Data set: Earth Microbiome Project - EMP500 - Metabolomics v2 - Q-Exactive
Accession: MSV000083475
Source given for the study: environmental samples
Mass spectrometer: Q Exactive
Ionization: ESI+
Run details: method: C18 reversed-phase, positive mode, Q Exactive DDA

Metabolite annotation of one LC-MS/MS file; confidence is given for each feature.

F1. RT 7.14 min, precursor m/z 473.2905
183.0652 100 C9H11O4+
135.1168 91
473.2888 86 C28H41O6+ precursor
247.0966 78 C14H15O4+
333.1699 72 C19H25O5+ (C9H16O lost)
291.1590 71 C17H23O4+ (C11H18O2 lost)
69.0703 63 C5H9+
95.0856 59 C7H11+
81.0701 49 C6H9+
455.2819 46
203.1433 42 C14H19O+
161.0963 39 C11H13O+
107.0856 36 C8H11+
121.1014 33
123.1167 32
109.1013 31 C8H13+
273.1489 30 C17H21O3+
133.1013 25
Interpretation: Best ion formula, uncertain: C28H41O6+.

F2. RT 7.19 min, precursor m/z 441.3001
95.0856 100 C7H11+
81.0701 97 C6H9+
109.1012 71 C8H13+
69.0703 61 C5H9+
135.1168 58
107.0856 55 C8H11+
137.1325 53 C10H17+
191.1794 52 C14H23+
121.1012 49
123.1169 47
133.1012 40
147.1168 33
161.1325 33 C12H17+
93.0699 33 C7H9+
163.1481 31 C12H19+
119.0856 31 C9H11+
83.0857 28
327.3048 26
Interpretation: Level 3: related to the [M+H-H2O]+ ion of 3-O-acetyl-11-hydroxy-beta-boswellic acid, CC(=O)OC1CCC2(C)C(CCC3(C)C2C(O)C=C2C4C(C)C(C)CCC4(C)CCC23C)C1(C)C(=O)O, with -C4H8 (-56.0626 Da). (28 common, 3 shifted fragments) That gives C28H41O4+. Treat the relationship as a lead only.

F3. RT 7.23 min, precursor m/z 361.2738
121.1012 100
135.1168 50
139.1117 30 C9H15O+
123.1168 28
69.0702 18 C5H9+
93.0699 16 C7H9+
95.0856 14 C7H11+
107.0856 14 C8H11+
81.0701 13 C6H9+
193.1587 13
137.0961 12 C9H13O+
343.2631 10
109.1012 10 C8H13+
175.1482 9 C13H19+ (C10H18O3 lost)
133.1012 9
361.2752 8 C23H37O3+ precursor
119.0855 7 C9H11+
221.1539 7
Interpretation: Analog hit: FA 18:4 ethyl ester | [M+H]+ | delta +56.0262 | +C3H4O. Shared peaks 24, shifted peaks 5. Formula C23H36O3, [M+H]+. The formula is firmer than the structure.

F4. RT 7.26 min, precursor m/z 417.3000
399.2892 100 C26H39O3+ (H2O lost)
133.0648 44 C9H9O+
147.0805 42 C10H11O+
111.0805 34 C7H11O+
327.2320 32 C22H31O2+ (C4H10O2 lost)
107.0492 31 C7H7O+
95.0856 31 C7H11+
417.2961 27 C26H41O4+ precursor
81.0701 27 C6H9+
193.0860 27 C11H13O3+
381.2794 25 C26H37O2+ (2 H2O lost)
145.0648 24 C10H9O+
299.2368 21 C21H31O+ (C5H10O3 lost)
153.0548 19 C8H9O3+
69.0702 19 C5H9+
179.0705 18 C10H11O3+
159.0806 17 C11H11O+
161.0960 16 C11H13O+
Interpretation: Best ion formula, uncertain: C26H41O4+.

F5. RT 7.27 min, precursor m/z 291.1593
291.1587 100 C17H23O4+ precursor
245.1538 37 C16H21O2+ (CH2O2 lost)
135.1168 36
273.1489 32 C17H21O3+ (H2O lost)
203.1432 25 C14H19O+ (C3H4O3 lost)
121.1012 23
107.0855 19 C8H11+ (C9H12O4 lost)
217.1590 18 C15H21O+ (C2H2O3 lost)
93.0700 17 C7H9+ (C10H14O4 lost)
95.0856 16 C7H11+ (C10H12O4 lost)
81.0701 16 C6H9+
161.0599 15 C10H9O2+ (C7H14O2 lost)
119.0856 14 C9H11+ (C8H12O4 lost)
161.0962 13 C11H13O+ (C6H10O3 lost)
109.1012 12 C8H13+ (C9H10O4 lost)
133.1012 11
69.0702 11 C5H9+
149.1325 10 C11H17+ (C6H6O4 lost)
Interpretation: Ion formula C17H23O4+; adduct and structure open.

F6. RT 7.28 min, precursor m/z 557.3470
81.0701 100 C6H9+
95.0856 94 C7H11+
135.1168 70
107.0856 48 C8H11+
263.0916 48 C14H15O5+
69.0702 47 C5H9+
137.1325 45 C10H17+
247.0966 44 C14H15O4+
265.1071 37 C14H17O5+
153.1275 35 C10H17O+
93.0700 33 C7H9+
109.1012 22 C8H13+
123.1169 22
71.0495 19 C4H7O+
193.0497 18 C10H9O4+
67.0546 17 C5H7+
209.0446 16 C10H9O5+
57.0704 15 C4H9+
Interpretation: Best ion formula, uncertain: C33H49O7+.

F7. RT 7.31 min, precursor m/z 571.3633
135.1168 100
95.0857 59 C7H11+
107.0855 54 C8H11+
69.0703 52 C5H9+
81.0701 51 C6H9+
205.0495 45 C11H9O4+
571.3658 44 C34H51O7+ precursor
123.1167 35
133.1010 35
121.1012 34
137.1326 34 C10H17+
553.3531 33 C34H49O6+ (H2O lost)
109.1012 33 C8H13+
83.0857 32 C6H11+
93.0699 29 C7H9+
187.1481 27 C14H19+
125.0597 26 C7H9O2+
521.3236 24
Interpretation: Ion formula C34H51O7+; adduct and structure open.

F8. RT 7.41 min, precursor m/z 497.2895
69.0703 100 C5H9+
95.0856 72 C7H11+
81.0701 69 C6H9+
125.0598 68 C7H9O2+
83.0857 56 C6H11+
123.1169 51
479.2772 51
137.1324 49 C10H17+
109.1012 48 C8H13+
135.1168 48
83.0493 45 C5H7O+
107.0857 45 C8H11+
497.2915 44 C30H41O6+ precursor
121.1012 36
127.0754 33 C7H11O2+
479.3518 29
93.0699 28 C7H9+
355.2258 26 C23H31O3+ (C7H10O3 lost)
Interpretation: Best ion formula, uncertain: C30H41O6+.
